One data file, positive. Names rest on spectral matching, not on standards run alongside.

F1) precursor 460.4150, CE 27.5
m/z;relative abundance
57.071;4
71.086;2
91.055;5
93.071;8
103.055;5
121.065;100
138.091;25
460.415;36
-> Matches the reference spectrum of N-Docosanoyltyramine. Formula C30H53NO2, ion [M+H]+, structure C(CCCCCCCCCCCCCCCC)CCCCC(=O)NCCc1ccc(O)cc1. Branching and double-bond position are not determined by this spectrum. (Benzenoids / Phenols).
Fragment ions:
460.415 C30H54NO2+ precursor
138.091 C8H12NO+
121.065 C8H9O+
103.055 C8H7+
93.071 C7H9+
91.055 C7H7+
71.086 C5H11+
57.071 C4H9+

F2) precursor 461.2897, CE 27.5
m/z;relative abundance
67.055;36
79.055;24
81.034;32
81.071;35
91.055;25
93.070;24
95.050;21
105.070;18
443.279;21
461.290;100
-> Ion formula C27H41O6+; adduct and structure open.
Fragment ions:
461.290 C27H41O6+ precursor
443.279 C27H39O5+ (H2O lost)
105.070 C8H9+
95.050 C6H7O+
93.070 C7H9+
91.055 C7H7+
81.071 C6H9+
81.034 C5H5O+
79.055 C6H7+
67.055 C5H7+

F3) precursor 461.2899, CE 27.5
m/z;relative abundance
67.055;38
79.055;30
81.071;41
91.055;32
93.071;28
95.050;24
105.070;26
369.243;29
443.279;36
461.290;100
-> Ion formula C27H41O6+; adduct and structure open.
Fragment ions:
461.290 C27H41O6+ precursor
443.279 C27H39O5+ (H2O lost)
369.243 C24H33O3+ (C3H8O3 lost)
105.070 C8H9+
95.050 C6H7O+
93.071 C7H9+
91.055 C7H7+
81.071 C6H9+
79.055 C6H7+
67.055 C5H7+

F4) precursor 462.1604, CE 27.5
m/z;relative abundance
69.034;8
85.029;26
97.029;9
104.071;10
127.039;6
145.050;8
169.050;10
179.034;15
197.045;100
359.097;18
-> Ion formula probably C19H28NO12+.
Fragment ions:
359.097 C15H19O10+ (C4H9NO2 lost)
197.045 C9H9O5+
179.034 C9H7O4+
169.050 C8H9O4+
145.050 C6H9O4+
127.039 C6H7O3+
104.071 C4H10NO2+
97.029 C5H5O2+
85.029 C4H5O2+
69.034 C4H5O+

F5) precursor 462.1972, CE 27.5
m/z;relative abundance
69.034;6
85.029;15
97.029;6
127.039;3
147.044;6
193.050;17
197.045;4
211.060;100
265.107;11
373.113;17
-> Likely formula C20H28O11 ([M+NH4]+, ion C20H32NO11+).
Fragment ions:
373.113 C16H21O10+ (C4H11NO lost)
265.107 C14H17O5+ (C6H15NO6 lost)
211.060 C10H11O5+
197.045 C9H9O5+
193.050 C10H9O4+
147.044 C9H7O2+
97.029 C5H5O2+
85.029 C4H5O2+
69.034 C4H5O+

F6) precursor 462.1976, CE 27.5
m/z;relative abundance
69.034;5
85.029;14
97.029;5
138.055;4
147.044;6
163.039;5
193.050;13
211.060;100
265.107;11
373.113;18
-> Likely formula C20H28O11 ([M+NH4]+, ion C20H32NO11+).
Fragment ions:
373.113 C16H21O10+ (C4H11NO lost)
265.107 C14H17O5+ (C6H15NO6 lost)
211.060 C10H11O5+
193.050 C10H9O4+
163.039 C9H7O3+
147.044 C9H7O2+
97.029 C5H5O2+
85.029 C4H5O2+
69.034 C4H5O+

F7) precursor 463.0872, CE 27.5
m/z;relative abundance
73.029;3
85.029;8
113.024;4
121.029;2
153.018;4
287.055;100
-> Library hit: Kaempferol 3-glucuronide; C21H18O12; [M+H]+; O=C(O)C1OC(Oc2c(-c3ccc(O)cc3)oc3cc(O)cc(O)c3c2=O)C(O)C(O)C1O. No standard was run, so an isomer is possible. (Phenylpropanoids and polyketides / Flavonoids).
Fragment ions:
287.055 C15H11O6+ (C6H8O6 lost)
153.018 C7H5O4+
121.029 C7H5O2+
113.024 C5H5O3+
85.029 C4H5O2+
73.029 C3H5O2+

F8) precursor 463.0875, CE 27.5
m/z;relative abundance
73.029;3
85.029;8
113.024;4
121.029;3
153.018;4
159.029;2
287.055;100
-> C21H18O12, seen as [M+H]+. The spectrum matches Kaempferol 3-glucuronide, O=C(O)C1OC(Oc2c(-c3ccc(O)cc3)oc3cc(O)cc(O)c3c2=O)C(O)C(O)C1O (MSI level 2). Regioisomers cannot be ruled out by MS2. Class: Phenylpropanoids and polyketides > Flavonoids.
Fragment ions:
287.055 C15H11O6+ (C6H8O6 lost)
159.029 C6H7O5+
153.018 C7H5O4+
121.029 C7H5O2+
113.024 C5H5O3+
85.029 C4H5O2+
73.029 C3H5O2+

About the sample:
Study organism: Pleuropterus multiflorus
Instrument: Q Exactive
Data set: Reference metabolome of Pleuropterus multiflorus, several tissues, redundant spectra removed
